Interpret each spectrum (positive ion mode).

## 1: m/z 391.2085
over 50%	355.1880 [C17H27N2O6+] 230.1396 [C11H20NO4+]
10 to 50%	307.1668 [C16H23N2O4+] 373.1986 [C17H29N2O7+] 229.1557 [C11H21N2O3+] 391.2094 [C17H31N2O8+ precursor] 356.1911 116.0703 [C5H10NO2+]
up to 10%	212.1292 [C11H18NO3+] 86.0960 [C5H12N+]
-> C17H31N2O8+; most likely C17H30N2O8 as [M+H]+. No structure assigned. Class: Carboxylic acids and derivatives. Confidence 0.91. It comes off at 156 s.
Candidates for C17H30N2O8 [M+H]+, with the chance of each: CC(C)CC(NCC(=O)C(O)C(O)C(O)CO)C(=O)N1CCCC1C(=O)O (in silico), p=0.17; CCC(C)C(NCC(=O)C(O)C(O)C(O)CO)C(=O)N1CCCC1C(=O)O (in silico), p=0.03; other, p=0.80

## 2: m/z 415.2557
over 50%	187.1084 [C8H15N2O3+] 217.1197
10 to 50%	116.0707 [C5H10NO2+] 199.1458 300.1931 [C14H26N3O4+] 201.1245 [C9H17N2O3+] 171.1489 [C9H19N2O+] 86.0962 [C5H12N+]
up to 10%	397.2444 [C19H33N4O5+] 229.1552 [C11H21N2O3+]
-> C19H35N4O6+; most likely C19H34N4O6 as [M+H]+. No structure assigned. Class: Carboxylic acids and derivatives. Confidence 0.96. It comes off at 158 s.
Candidates for C19H34N4O6 [M+H]+, with the chance of each: CC(C)C(N)C(=O)NC(C(=O)NC(C(=O)N1CCCC1C(=O)O)C(C)O)C(C)C (in silico), p=0.14; other, p=0.86

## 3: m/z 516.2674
over 50%	288.1566 [C12H22N3O5+]
10 to 50%	169.0983 [C8H13N2O2+] 270.1463 141.1026 [C7H13N2O+] 289.1599 201.1241 [C9H17N2O3+]
up to 10%	326.1721 [C15H24N3O5+] 229.1202 86.0957 [C5H12N+] 170.1017
-> C22H38N5O9+; most likely C22H37N5O9 as [M+H]+. No structure assigned. Confidence 0.99. It comes off at 158 s.
Candidates for C22H37N5O9 [M+H]+, with the chance of each: CC(C)CC(NC(=O)C(N)CC(=O)O)C(=O)N1CCCC1C(=O)NC(C)C(=O)NC(C(=O)O)C(C)O (in silico), p=0.12; CCC(C)C(NC(=O)C(N)CC(=O)O)C(=O)N1CCCC1C(=O)NC(C)C(=O)NC(C(=O)O)C(C)O (in silico), p=0.08; other, p=0.80

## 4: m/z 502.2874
over 50%	159.1129 [C7H15N2O2+] 116.0710 [C5H10NO2+] 217.1197 387.2263
10 to 50%	187.1079 [C8H15N2O3+] 286.1775 201.1238 [C9H17N2O3+] 188.1277 [C9H18NO3+]
up to 10%	120.0799 86.0954
-> C22H40N5O8+; most likely C22H39N5O8 as [M+H]+. No structure assigned. Confidence 0.97. It comes off at 160 s.
Candidates for C22H39N5O8 [M+H]+, with the chance of each: CC(C)C(NC(=O)C(N)CO)C(=O)NC(C(=O)NC(C(=O)N1CCCC1C(=O)O)C(C)O)C(C)C, p=0.34; other, p=0.66

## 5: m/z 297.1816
over 50%	297.1822 [C15H25N2O4+ precursor] 279.1708 [C15H23N2O3+]
up to 10%	168.0904 [C8H12N2O2+•] 251.1777 280.1767 123.0901 181.0984 295.2001 167.0814 [C8H11N2O2+] 281.1868
-> Ion formula C15H25N2O4+; adduct and structure open. Confidence 0.99. It comes off at 164 s.

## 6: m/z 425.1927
over 50%	389.1716 [C20H25N2O6+]
10 to 50%	341.1508 [C19H21N2O4+] 407.1826 [C20H27N2O7+] 390.1739 264.1243 [C14H18NO4+] 263.1398 [C14H19N2O3+] 116.0716 [C5H10NO2+] 425.1923 [C20H29N2O8+ precursor] 120.0800 [C8H10N+]
up to 10%	213.1253
-> C20H29N2O8+; most likely C20H28N2O8 as [M+H]+. No structure assigned. Class: Carboxylic acids and derivatives. Confidence 0.95. It comes off at 165 s.
Candidates for C20H28N2O8 [M+H]+, with the chance of each: O=C(CNC(Cc1ccccc1)C(=O)N1CCCC1C(=O)O)C(O)C(O)C(O)CO (in silico), p=0.19; O=C(O)C1CCCN1C(=O)C(Cc1ccccc1)NCC1(O)OC(CO)C(O)C1O (in silico), p=0.04; other, p=0.77

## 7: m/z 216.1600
over 50%	216.1596 [C11H22NO3+ precursor] 198.1500 [C11H20NO2+]
10 to 50%	86.0600 [C4H8NO+] 87.0439 [C4H7O2+] 130.1220 [C7H16NO+] 98.0589
up to 10%	95.0854 [C7H11+] 199.1519 180.1383 [C11H18NO+] 170.0882
-> C11H22NO3+; most likely C11H21NO3 as [M+H]+. No structure assigned. Class: Carboxylic acids and derivatives. Confidence 0.90. It comes off at 165 s.

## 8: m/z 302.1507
over 50%	159.0922 [C10H11N2+]
10 to 50%	285.1244 [C16H17N2O3+] 132.0808 [C9H10N+] 130.0653 170.0603 [C11H8NO+] 86.0964 116.0705 286.1281 143.1195 144.0804 [C10H10N+]
-> C16H19N3O3, [M+H]+: trp-pro or an isomer (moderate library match). NC(Cc1c[nH]c2ccccc12)C(=O)N1CCCC1C(=O)O. Belongs to Organic acids and derivatives > Carboxylic acids and derivatives. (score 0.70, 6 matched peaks). It comes off at 166 s.

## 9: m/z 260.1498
over 50%	146.0452 [C5H8NO4+]
10 to 50%	100.0390 [C4H6NO2+] 214.1446 [C11H20NO3+] 85.0285 [C4H5O2+]
up to 10%	260.1512 [C12H22NO5+ precursor] 118.0507 [C4H8NO3+] 209.1072 147.0475 190.1380 116.0712 [C5H10NO2+]
-> C12H22NO5+; most likely C12H21NO5 as [M+H]+. No structure assigned. Confidence 0.95. It comes off at 166 s.
Candidates for C12H21NO5 [M+H]+, with the chance of each: CCCCCC(=O)CC(NC(C)C(=O)O)C(=O)O (in silico), p=0.20; other, p=0.80

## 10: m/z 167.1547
over 50%	167.1549 [C10H19N2+ precursor] 150.1269 [C10H16N+] 149.1072
10 to 50%	86.0964 [C5H12N+] 94.0649 [C6H8N+]
up to 10%	82.0649 [C5H8N+] 123.0921 [C7H11N2+] 151.1322 109.0643 137.1068 [C8H13N2+]
-> Ion formula C10H19N2+; adduct and structure open. Confidence 0.99. It comes off at 168 s.

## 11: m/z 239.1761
over 50%	239.1762 [C13H23N2O2+ precursor] 221.1655 [C13H21N2O+]
10 to 50%	110.0838 123.0917 [C7H11N2+] 193.1697 [C12H21N2+]
up to 10%	222.1692 109.0752 [C6H9N2+] 151.1225 149.1064 124.0969
-> C13H23N2O2+; most likely C13H22N2O2 as [M+H]+. No structure assigned. Confidence 0.96. It comes off at 168 s.

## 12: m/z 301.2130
over 50%	187.1082 [C8H15N2O3+] 256.1915 [C14H26NO3+]
10 to 50%	301.2133 [C15H29N2O4+ precursor] 143.1189 [C7H15N2O+] 86.0954 299.1957 84.0806 [C5H10N+] 114.0913 [C6H12NO+] 128.0717 [C6H10NO2+] 171.1129 [C8H15N2O2+]
-> Ion formula C15H29N2O4+; adduct and structure open. Confidence 0.98. It comes off at 169 s.

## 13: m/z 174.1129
over 50%	86.0961 [C5H12N+] 128.1071 [C7H14NO+] 132.1023 [C6H14NO2+]
up to 10%	129.1119 156.1019 [C8H14NO2+] 133.1032 128.0725 86.0738 99.0420 157.1040
-> [M+H]+, C8H15NO3, CC(=O)NC(CC(C)C)C(=O)O, N-acetyl-l-leucine [level 2] Ambiguous: N-Acetyl-D-allo-isoleucine (CCC(C)C(NC(C)=O)C(=O)O) fits too. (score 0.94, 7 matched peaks). It comes off at 169 s.

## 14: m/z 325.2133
over 50%	325.2133 [C17H29N2O4+ precursor]
10 to 50%	221.1654 [C13H21N2O+] 239.1760 [C13H23N2O2+]
up to 10%	307.2007 [C17H27N2O3+] 182.0811 [C9H12NO3+] 164.0702 [C9H10NO2+] 193.1705 [C12H21N2+] 136.0754 [C8H10NO+] 123.0917 [C7H11N2+] 124.0750 [C7H10NO+]
-> Ion formula probably C17H29N2O4+. Confidence 0.66. It comes off at 171 s.

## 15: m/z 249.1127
over 50%	249.1131 [C14H17O4+ precursor]
10 to 50%	159.0809 [C11H11O+] 129.0695 [C10H9+] 115.0540 [C9H7+] 128.0625 [C10H8+•] 187.0756 [C12H11O2+] 144.0581 [C10H8O+•]
up to 10%	141.0702 [C11H9+] 203.0722 157.0631
-> Ion formula C14H17O4+; adduct and structure open. Confidence 1.00. It comes off at 174 s.

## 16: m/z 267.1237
over 50%	249.1126 [C14H17O4+]
10 to 50%	115.0542 [C9H7+] 250.1156 159.0800 [C11H11O+] 129.0703 [C10H9+] 128.0620 [C10H8+•] 187.0762 [C12H11O2+] 144.0577 [C10H8O+•]
up to 10%	141.0686 157.0654 [C11H9O+]
-> C14H19O5+; most likely C14H18O5 as [M+H]+. No structure assigned. Confidence 0.95. It comes off at 175 s.

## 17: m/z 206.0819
over 50%	206.0822 [C11H12NO3+ precursor] 160.0766 [C10H10NO+] 188.0715 [C11H10NO2+] 130.0652 [C9H8N+ indolylmethyl (quinolinium)] 118.0654 [C8H8N+ from *c1c[nH]c2ccccc12]
10 to 50%	146.0601 [C9H8NO+] 170.0611 [C11H8NO+] 132.0819 [C9H10N+ from *Cc1c[nH]c2ccccc12] 115.0539 [C9H7+]
up to 10%	189.0753
-> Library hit: Indolelactic acid; C11H11NO3; [M+H]+; O=C(O)C(O)Cc1c[nH]c2ccccc12. Isomers are not excluded. (Organoheterocyclic compounds / Indoles and derivatives). It comes off at 175 s.

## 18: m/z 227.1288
over 50%	227.1292 [C12H19O4+ precursor] 109.1015 [C8H13+]
10 to 50%	209.1550 123.0805 [C8H11O+] 151.1118 [C10H15O+] 191.1437 125.0961 [C8H13O+] 97.1001 133.1024 149.1323 [C11H17+]
-> Ion formula C12H19O4+; adduct and structure open. Confidence 1.00. It comes off at 176 s.

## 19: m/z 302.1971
over 50%	132.0288 [C4H6NO4+] 188.0934
10 to 50%	256.1907 [C14H26NO3+] 86.0230 [C3H4NO2+] 142.0863 [C7H12NO2+] 302.1968 [C15H28NO5+ precursor] 180.1026 104.0337 [C3H6NO3+] 255.1143
up to 10%	189.0948
-> C15H28NO5+; most likely C15H27NO5 as [M+H]+. No structure assigned. Class: Carboxylic acids and derivatives. Confidence 0.96. It comes off at 176 s.

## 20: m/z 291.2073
over 50%	170.1181 [C9H16NO2+] 178.0870 [C10H12NO2+]
10 to 50%	132.0813 [C9H10N+] 160.0753 [C10H10NO+]
up to 10%	152.1073 [C9H14NO+] 210.1506 86.0964 [C5H12N+] 171.1225 117.0577 291.2067 [C17H27N2O2+ precursor]
-> Ion formula probably C17H27N2O2+. Confidence 0.81. It comes off at 179 s.

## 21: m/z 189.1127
over 50%	125.0961 [C8H13O+] 189.1132 [C9H17O4+ precursor] 171.1017 [C9H15O3+]
10 to 50%	97.1007 [C7H13+] 83.0851 [C6H11+] 107.0857 [C8H11+]
up to 10%	153.0902 [C9H13O2+] 126.0992 143.1079 135.0807 [C9H11O+]
-> Putatively Azelaic acid (C9H16O4, [M+H]+): O=C(O)CCCCCCCC(=O)O. Belongs to Lipids and lipid-like molecules / Fatty Acyls. It comes off at 180 s.

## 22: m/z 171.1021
over 50%	97.1012 [C7H13+] 125.0959 [C8H13O+]
10 to 50%	83.0853 [C6H11+] 107.0863 [C8H11+] 81.0700 [C6H9+]
up to 10%	126.1005 98.1038 79.0545 [C6H7+] 153.0942 111.0811
-> Ion formula C9H15O3+; adduct and structure open. Confidence 1.00. It comes off at 180 s.

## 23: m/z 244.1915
over 50%	198.1862 [C12H24NO+]
10 to 50%	244.1925 [C13H26NO3+ precursor] 199.1895
up to 10%	142.1228 [C8H16NO+] 156.1392 [C9H18NO+] 86.0965 [C5H12N+] 124.1123 95.0855 209.1187 143.1270
-> C13H26NO3+; most likely C13H25NO3 as [M+H]+. No structure assigned. Class: Carboxylic acids and derivatives. Confidence 0.98. It comes off at 180 s.

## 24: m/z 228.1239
over 50%	182.1186 [C10H16NO2+]
10 to 50%	183.1231 114.0551 [C5H8NO2+]
up to 10%	149.0604 [C9H9O2+] 126.0538 140.0713 209.1586 84.0445 83.0492 109.1008
-> C11H18NO4+; most likely C11H17NO4 as [M+H]+. No structure assigned. Confidence 0.95. It comes off at 183 s.
Candidates for C11H17NO4 [M+H]+, with the chance of each: 2-(2,6-dioxopiperidin-1-yl)-4-methylpentanoic acid, CC(C)CC(C(=O)O)N1C(=O)CCCC1=O, p=0.14; 2-(2,6-dioxopiperidin-1-yl)-3-methylpentanoic acid, CCC(C)C(C(=O)O)N1C(=O)CCCC1=O, p=0.14; 2-(2,6-dioxopiperidin-1-yl)hexanoic acid, CCCCC(C(=O)O)N1C(=O)CCCC1=O, p=0.08; other, p=0.64

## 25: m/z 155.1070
over 50%	155.1074 [C9H15O2+ precursor] 95.0853 [C7H11+] 109.1011 [C8H13+] 137.0964 [C9H13O+]
10 to 50%	85.0276 [C4H5O2+] 119.0855 [C9H11+] 99.0798 [C6H11O+] 93.0706 [C7H9+] 127.1106 101.0602 [C5H9O2+]
-> Ion formula C9H15O2+; adduct and structure open. Confidence 1.00. It comes off at 193 s.

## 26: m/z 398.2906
over 50%	398.2917 [C22H40NO5+ precursor]
10 to 50%	85.0277 [C4H5O2+] 321.2064 [C19H29O4+]
up to 10%	380.2817 [C22H38NO4+] 396.2774 109.1016 [C8H13+] 95.0850 [C7H11+] 121.1007 [C9H13+] 81.0700 [C6H9+] 219.1738 [C15H23O+]
-> C22H40NO5+; most likely C22H39NO5 as [M+H]+. No structure assigned. Confidence 0.92. It comes off at 195 s.

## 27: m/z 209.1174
over 50%	149.0600 [C9H9O2+] 105.0337 [C7H5O+]
10 to 50%	95.0855 [C7H11+] 135.1166 [C10H15+] 163.1126 [C11H15O+] 93.0689 79.0520 81.0697 [C6H9+] 121.1028
up to 10%	95.0484 [C6H7O+]
-> C12H17O3+; most likely C12H16O3 as [M+H]+. No structure assigned. Confidence 0.95. It comes off at 196 s.

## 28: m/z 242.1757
over 50%	242.1763 [C13H24NO3+ precursor]
10 to 50%	224.1653 [C13H22NO2+]
up to 10%	109.1016 [C8H13+] 225.1691 98.0597 [C5H8NO+] 88.0756 [C4H10NO+] 100.0752 [C5H10NO+] 114.0547 [C5H8NO2+] 119.0837 96.0809 [C6H10N+]
-> Ion formula C13H24NO3+; adduct and structure open. Confidence 1.00. It comes off at 198 s.

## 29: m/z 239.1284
over 50%	163.0759 [C10H11O2+] 105.0333 [C7H5O+]
10 to 50%	164.0797
up to 10%	106.0367 77.0376
-> C13H19O4+; most likely C13H18O4 as [M+H]+. No structure assigned. Class: Benzene and substituted derivatives. Confidence 1.00. It comes off at 210 s.
Candidates for C13H18O4 [M+H]+, with the chance of each: 1-(2-hydroxypropoxy)propan-2-yl benzoate, CC(O)COCC(C)OC(=O)c1ccccc1, p=0.30; 3-(3-hydroxypropoxy)propyl benzoate, O=C(OCCCOCCCO)c1ccccc1, p=0.12; 2-(2-hydroxypropoxy)propyl benzoate, CC(O)COC(C)COC(=O)c1ccccc1, p=0.06; 1-(1-hydroxypropan-2-yloxy)propan-2-yl benzoate, CC(CO)OCC(C)OC(=O)c1ccccc1, p=0.06; 2-(1-hydroxypropan-2-yloxy)propyl benzoate, CC(CO)OC(C)COC(=O)c1ccccc1, p=0.03; other, p=0.43

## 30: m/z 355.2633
over 50%	355.2640 [C24H35O2+ precursor] 145.1010 [C11H13+] 353.2475 147.1174 [C11H15+]
10 to 50%	159.1182 81.0699 [C6H9+] 107.0864 [C8H11+] 133.1016 [C10H13+] 131.0861 [C10H11+] 105.0696 [C8H9+]
-> Ion formula C24H35O2+; adduct and structure open. Confidence 0.96. It comes off at 221 s.
Candidates for C24H34O2 [M+H]+, with the chance of each: CC(CCC(=O)O)C1CCC2C3=CCC4C=CCCC4(C)C3=CCC21C (in silico), p=0.17; other, p=0.83

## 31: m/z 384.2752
over 50%	384.2750 [C21H38NO5+ precursor]
10 to 50%	95.0855 [C7H11+] 121.1017 [C9H13+]
up to 10%	81.0703 [C6H9+] 163.1491 [C12H19+] 260.1310 181.1591 [C12H21O+] 107.0848 [C8H11+] 93.0688 325.2051
-> Ion formula C21H38NO5+; adduct and structure open. Confidence 0.94. It comes off at 224 s.

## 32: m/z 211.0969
over 50%	149.0601 [C9H9O2+] 105.0329 [C7H5O+]
10 to 50%	193.1275 85.0648 [C5H9O+] 150.0645
up to 10%	105.0670 137.0974 151.1115 124.1129 175.1086
-> C11H15O4+; most likely C11H14O4 as [M+H]+. No structure assigned. Class: Benzene and substituted derivatives. Confidence 0.97. It comes off at 224 s.
Candidates for C11H14O4 [M+H]+, with the chance of each: 2-(2-Hydroxyethoxy)ethyl benzoate, O=C(OCCOCCO)c1ccccc1, p=0.39; 2-(methoxymethoxy)ethyl benzoate, COCOCCOC(=O)c1ccccc1, p=0.30; 2-(1-hydroxyethoxy)ethyl benzoate, CC(O)OCCOC(=O)c1ccccc1, p=0.03; other, p=0.28

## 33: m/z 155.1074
over 50%	109.1015 [C8H13+]
10 to 50%	137.0960 [C9H13O+] 155.1082 [C9H15O2+ precursor] 95.0855 [C7H11+] 81.0335 [C5H5O+] 81.0704 [C6H9+]
up to 10%	110.1061 119.0857 [C9H11+] 99.0432 [C5H7O2+] 113.9664
-> C9H15O2+; most likely C9H14O2 as [M+H]+. No structure assigned. Confidence 0.96. It comes off at 225 s.
Candidates for C9H14O2 [M+H]+, with the chance of each: 2-nonen-4-olide, CCCCCC1C=CC(=O)O1, p=0.43; 2-butan-2-yl-2,3-dihydropyran-6-one, CCC(C)C1CC=CC(=O)O1, p=0.05; 2-butyl-3-methyl-2H-furan-5-one, CCCCC1OC(=O)C=C1C, p=0.03; other, p=0.49

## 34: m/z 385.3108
over 50%	385.3102 [C26H41O2+ precursor]
10 to 50%	135.1166 [C10H15+] 147.1168 [C11H15+] 119.0856 [C9H11+] 145.1019 [C11H13+] 159.1163 [C12H15+] 95.0850 [C7H11+] 93.0688 349.2894 [C26H37+] 367.3034
-> Ion formula C26H41O2+; adduct and structure open. Class: Steroids and steroid derivatives. Confidence 1.00. It comes off at 228 s.

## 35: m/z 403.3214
over 50%	385.3121 [C26H41O2+]
10 to 50%	386.3157 403.3228 [C26H43O3+ precursor] 367.2991 [C26H39O+] 129.0912 [C7H13O2+] 253.1954 239.1798 349.2917 145.1016 [C11H13+]
up to 10%	227.1793 [C17H23+]
-> Ion formula C26H43O3+; adduct and structure open. Class: Steroids and steroid derivatives. Confidence 1.00. It comes off at 229 s.

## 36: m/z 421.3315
over 50%	385.3116 [C26H41O2+]
10 to 50%	403.3217 [C26H43O3+] 386.3175 353.2491 367.3013 [C26H39O+] 145.1026 213.1656 119.0852 [C9H11+] 129.0919 [C7H13O2+] 157.1013 [C12H13+]
-> Ion formula C26H45O4+; adduct and structure open. Class: Steroids and steroid derivatives. Confidence 1.00. It comes off at 230 s.

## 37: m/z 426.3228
over 50%	355.2641 [C24H35O2+]
10 to 50%	373.2740 [C24H37O3+] 356.2664 374.2788 133.1009 [C10H13+] 213.1641 [C16H21+]
up to 10%	145.1023 [C11H13+] 239.1810 337.2545 [C24H33O+] 357.2757
-> Neutral formula C24H40O5 ([M+NH4]+); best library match cholic acid, SMILES CC12C(O)CC3C(C(O)CC4CC(O)CCC43C)C1CCC2C(C)CCC(=O)O. It comes off at 237 s.

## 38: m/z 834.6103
over 50%	355.2635 [C24H35O2+]
10 to 50%	426.3245 373.2748 [C24H37O3+] 356.2698 374.2812 [C24H38O3+•] 427.3239 [C31H41N+•]
up to 10%	817.5808 [C48H81O10+] 431.2788 [C26H39O5+] 213.1647 [C16H21+] 337.2528 [C24H33O+]
-> Ion formula C48H84NO10+; adduct and structure open. Confidence 0.97. It comes off at 237 s.

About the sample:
Species: Homo sapiens
MS platform: maXis
Preparation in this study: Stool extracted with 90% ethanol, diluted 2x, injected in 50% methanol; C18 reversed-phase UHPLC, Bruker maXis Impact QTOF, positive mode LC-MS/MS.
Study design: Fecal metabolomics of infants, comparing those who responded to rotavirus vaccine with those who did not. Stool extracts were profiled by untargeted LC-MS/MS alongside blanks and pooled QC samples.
Run details: clinical group: rotavirus vaccine non-responder; extract: 90% ethanol; cesarean delivery: No; treatment: antibiotic use: <6 months; material: stool
Dataset: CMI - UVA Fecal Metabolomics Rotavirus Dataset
